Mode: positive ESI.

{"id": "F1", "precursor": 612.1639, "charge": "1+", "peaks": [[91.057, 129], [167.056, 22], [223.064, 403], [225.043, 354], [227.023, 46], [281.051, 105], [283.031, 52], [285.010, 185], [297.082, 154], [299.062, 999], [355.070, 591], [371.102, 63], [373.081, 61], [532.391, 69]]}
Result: No confident match or formula. Eluted at 12.5 min.

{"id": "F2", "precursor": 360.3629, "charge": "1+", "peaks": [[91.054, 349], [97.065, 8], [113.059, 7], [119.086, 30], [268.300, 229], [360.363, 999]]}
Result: Assigned ions: 268.300 C18H38N+, 119.086 C9H11+, 91.054 C7H7+. [M]+ of C25H46N: Cetalkonium, CCCCCCCCCCCCCCCC[N+](C)(C)Cc1ccccc1, or an isomer much like it. Eluted at 12.5 min.
Chance of each structure for C25H46N [M]+: 97% Cetalkonium, CCCCCCCCCCCCCCCC[N+](C)(C)Cc1ccccc1 | 3% other

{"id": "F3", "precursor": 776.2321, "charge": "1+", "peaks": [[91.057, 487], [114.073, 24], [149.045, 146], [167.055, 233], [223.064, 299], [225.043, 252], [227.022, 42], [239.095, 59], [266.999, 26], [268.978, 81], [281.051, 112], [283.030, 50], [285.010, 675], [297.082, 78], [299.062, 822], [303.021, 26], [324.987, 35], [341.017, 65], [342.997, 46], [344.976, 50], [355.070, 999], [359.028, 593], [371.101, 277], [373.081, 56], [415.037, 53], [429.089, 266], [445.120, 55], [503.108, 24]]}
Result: No annotation. Eluted at 12.7 min.

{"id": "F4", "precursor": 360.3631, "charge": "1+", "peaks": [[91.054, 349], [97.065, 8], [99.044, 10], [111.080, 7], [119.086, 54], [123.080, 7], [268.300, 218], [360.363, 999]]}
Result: Main product ions: 268.300 C18H38N+, 119.086 C9H11+, 91.054 C7H7+. [M]+ of C25H46N: Cetalkonium, CCCCCCCCCCCCCCCC[N+](C)(C)Cc1ccccc1, or an isomer much like it. Likely class: Benzene and substituted derivatives. Eluted at 12.3 min.
Chance of each structure for C25H46N [M]+: 97% Cetalkonium, CCCCCCCCCCCCCCCC[N+](C)(C)Cc1ccccc1 | 3% other

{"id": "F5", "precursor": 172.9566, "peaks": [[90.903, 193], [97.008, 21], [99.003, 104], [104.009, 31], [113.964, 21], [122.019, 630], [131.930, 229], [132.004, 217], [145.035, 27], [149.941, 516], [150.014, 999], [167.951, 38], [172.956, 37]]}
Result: No confident match or formula. Eluted at 13.2 min.

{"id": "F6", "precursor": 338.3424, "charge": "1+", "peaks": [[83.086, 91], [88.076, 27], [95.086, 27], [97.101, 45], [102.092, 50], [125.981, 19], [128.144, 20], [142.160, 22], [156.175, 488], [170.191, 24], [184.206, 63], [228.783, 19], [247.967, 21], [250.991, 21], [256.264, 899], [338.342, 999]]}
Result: C22H44NO+; most likely C22H43NO as [M+H]+. No structure assigned. Eluted at 12.2 min.

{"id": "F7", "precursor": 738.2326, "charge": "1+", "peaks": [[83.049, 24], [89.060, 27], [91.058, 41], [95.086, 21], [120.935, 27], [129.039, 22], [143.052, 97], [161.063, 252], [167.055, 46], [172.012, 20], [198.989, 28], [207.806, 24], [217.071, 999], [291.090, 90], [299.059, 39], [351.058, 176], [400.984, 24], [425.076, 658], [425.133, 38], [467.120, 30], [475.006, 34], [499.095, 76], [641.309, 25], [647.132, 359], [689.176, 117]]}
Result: No annotation. Eluted at 12.9 min.

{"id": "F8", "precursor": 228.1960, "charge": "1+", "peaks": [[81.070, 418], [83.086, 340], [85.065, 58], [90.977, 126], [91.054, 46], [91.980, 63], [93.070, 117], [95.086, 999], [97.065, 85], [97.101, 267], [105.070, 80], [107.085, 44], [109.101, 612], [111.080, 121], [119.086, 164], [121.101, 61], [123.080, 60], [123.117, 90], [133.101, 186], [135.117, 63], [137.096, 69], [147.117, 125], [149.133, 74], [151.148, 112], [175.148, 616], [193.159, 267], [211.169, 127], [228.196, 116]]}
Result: Composition C13H26NO2+; not identified further. Eluted at 12.9 min.

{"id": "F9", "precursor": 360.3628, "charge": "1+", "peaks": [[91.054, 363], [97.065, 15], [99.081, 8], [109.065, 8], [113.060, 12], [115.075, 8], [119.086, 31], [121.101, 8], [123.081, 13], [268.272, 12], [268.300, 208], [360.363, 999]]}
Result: [M]+ of C25H46N: Cetalkonium, CCCCCCCCCCCCCCCC[N+](C)(C)Cc1ccccc1, or an isomer much like it. Eluted at 12.7 min.
Chance of each structure for C25H46N [M]+: 96% Cetalkonium, CCCCCCCCCCCCCCCC[N+](C)(C)Cc1ccccc1 | 4% other

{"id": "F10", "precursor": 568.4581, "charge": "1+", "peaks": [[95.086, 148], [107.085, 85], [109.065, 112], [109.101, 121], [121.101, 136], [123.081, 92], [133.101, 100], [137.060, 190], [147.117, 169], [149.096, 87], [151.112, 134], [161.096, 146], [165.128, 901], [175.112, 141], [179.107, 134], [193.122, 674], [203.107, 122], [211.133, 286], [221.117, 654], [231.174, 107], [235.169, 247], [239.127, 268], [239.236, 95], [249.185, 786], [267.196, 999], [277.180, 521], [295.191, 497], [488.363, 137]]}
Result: Main product ions: 267.196 C16H27O3+, 249.185 C16H25O2+, 165.128 C11H17O+. C33H62NO6+; most likely C33H58O6 as [M+NH4]+. No structure assigned. Eluted at 12.4 min.

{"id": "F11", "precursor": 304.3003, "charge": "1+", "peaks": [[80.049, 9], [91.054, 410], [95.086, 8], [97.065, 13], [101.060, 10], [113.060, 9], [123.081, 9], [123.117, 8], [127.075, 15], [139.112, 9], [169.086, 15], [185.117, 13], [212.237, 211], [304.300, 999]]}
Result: Fragments: 212.237 C14H30N+, 91.054 C7H7+. [M]+ of C21H38N: Benzododecinium, CCCCCCCCCCCC[N+](C)(C)Cc1ccccc1, or an isomer much like it. Eluted at 12.8 min.
Chance of each structure for C21H38N [M]+: 48% Benzododecinium, CCCCCCCCCCCC[N+](C)(C)Cc1ccccc1 | 52% other

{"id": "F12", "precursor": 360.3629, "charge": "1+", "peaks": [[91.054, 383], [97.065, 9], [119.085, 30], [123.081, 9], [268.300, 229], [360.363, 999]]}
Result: Composition C25H46N+; not identified further. Eluted at 12.6 min.

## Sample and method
Source given for the study: environmental samples
Mass spectrometer: Q Exactive
Preparation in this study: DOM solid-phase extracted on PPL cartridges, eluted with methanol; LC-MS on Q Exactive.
Setting: water depth 900 m
Material: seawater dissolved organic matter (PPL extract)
Extract: PPL solid-phase extraction, methanol
Data set: DOM - Patagonia Fjord
